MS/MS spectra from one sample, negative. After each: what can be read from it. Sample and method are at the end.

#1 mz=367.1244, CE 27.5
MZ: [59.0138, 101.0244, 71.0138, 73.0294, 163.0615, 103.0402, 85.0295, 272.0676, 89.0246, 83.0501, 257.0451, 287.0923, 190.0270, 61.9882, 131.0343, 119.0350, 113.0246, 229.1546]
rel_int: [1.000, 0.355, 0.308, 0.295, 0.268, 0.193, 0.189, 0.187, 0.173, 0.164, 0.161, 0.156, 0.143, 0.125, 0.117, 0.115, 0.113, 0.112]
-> Composition C14H23O11-; not identified further. Confidence 0.94.
Annotated peaks: 59.0138: C2H3O2-; 71.0138: C3H3O2-; 73.0294: C3H5O2-; 83.0501: C5H7O-; 85.0295: C4H5O2-; 89.0246: C3H5O3-; 101.0244: C4H5O3-; 103.0402: C4H7O3-; 113.0246: C5H5O3-; 119.0350: C4H7O4-; 163.0615: C6H11O5-; 190.0270: C10H6O4-•

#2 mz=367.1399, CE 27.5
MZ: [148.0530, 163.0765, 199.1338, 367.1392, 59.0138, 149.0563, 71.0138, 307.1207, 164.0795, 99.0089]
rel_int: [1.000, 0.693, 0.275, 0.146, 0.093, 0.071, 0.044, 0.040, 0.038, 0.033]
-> Ion C18H23O8-, likely [M-H]- of C18H24O8; structure open. Confidence 0.94.
Annotated peaks: 59.0138: C2H3O2-; 71.0138: C3H3O2-; 148.0530: C9H8O2-•; 163.0765: C10H11O2-; 199.1338: C11H19O3-; 367.1392: C18H23O8- precursor

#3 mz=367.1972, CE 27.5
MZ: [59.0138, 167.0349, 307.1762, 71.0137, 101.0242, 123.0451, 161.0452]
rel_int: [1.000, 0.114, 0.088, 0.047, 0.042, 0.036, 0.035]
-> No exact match. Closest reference: 2-(hydroxymethyl)-6-(3-hydroxy-6-methylheptoxy)oxane-3,4,5-triol, CC(C)CCC(O)CCOC1OC(CO)C(O)C(O)C1O ([M+HCOO]- 353.1817), shifted by +14.0157 (+CH2). Ion C16H31O9-, neutral C15H30O7. Probably one more CH2 (methylated form or homolog); the site is not known. The link is tentative.
Annotated peaks: 59.0138: C2H3O2-; 71.0137: C3H3O2-; 101.0242: C4H5O3-; 161.0452: C6H9O5-; 307.1762: C14H27O7-

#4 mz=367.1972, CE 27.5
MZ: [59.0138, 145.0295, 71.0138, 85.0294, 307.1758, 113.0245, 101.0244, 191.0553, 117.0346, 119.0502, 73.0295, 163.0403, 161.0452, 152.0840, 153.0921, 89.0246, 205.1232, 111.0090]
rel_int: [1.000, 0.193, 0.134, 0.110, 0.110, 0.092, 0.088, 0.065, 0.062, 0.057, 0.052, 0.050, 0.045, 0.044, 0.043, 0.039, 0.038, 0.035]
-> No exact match. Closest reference: 2-(hydroxymethyl)-6-(3-hydroxy-6-methylheptoxy)oxane-3,4,5-triol, CC(C)CCC(O)CCOC1OC(CO)C(O)C(O)C1O ([M+HCOO]- 353.1817), shifted by +14.0157 (+CH2). So [M+HCOO]- of C15H30O7. The formula is firmer than the structure. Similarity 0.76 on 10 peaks.
Annotated peaks: 59.0138: C2H3O2-; 71.0138: C3H3O2-; 73.0295: C3H5O2-; 85.0294: C4H5O2-; 101.0244: C4H5O3-; 113.0245: C5H5O3-; 161.0452: C6H9O5-

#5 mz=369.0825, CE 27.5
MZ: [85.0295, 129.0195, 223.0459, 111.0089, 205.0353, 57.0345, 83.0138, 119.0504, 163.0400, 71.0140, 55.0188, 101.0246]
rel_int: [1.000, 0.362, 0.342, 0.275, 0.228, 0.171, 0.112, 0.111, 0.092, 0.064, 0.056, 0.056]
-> Ion C16H17O10-, likely [M-H]- of C16H18O10; structure open. Confidence 1.00.
Annotated peaks: 55.0188: C3H3O-; 57.0345: C3H5O-; 71.0140: C3H3O2-; 83.0138: C4H3O2-; 85.0295: C4H5O2-; 101.0246: C4H5O3-; 111.0089: C5H3O3-; 119.0504: C8H7O-; 129.0195: C5H5O4-; 163.0400: C9H7O3-; 205.0353: C7H9O7-; 223.0459: C7H11O8-
Ranked candidates for C16H18O10 [M-H]-: 0.09 COC(C(O)C(=O)O)C(O)C(OC(=O)C=Cc1ccc(O)cc1)C(=O)O (in silico); 0.04 COC(C(OC(=O)C=Cc1ccc(O)cc1)C(=O)O)C(O)C(O)C(=O)O (in silico); 0.87 something else

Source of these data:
Study organism: Arundina graminifolia
Acquired on: Q Exactive
Title: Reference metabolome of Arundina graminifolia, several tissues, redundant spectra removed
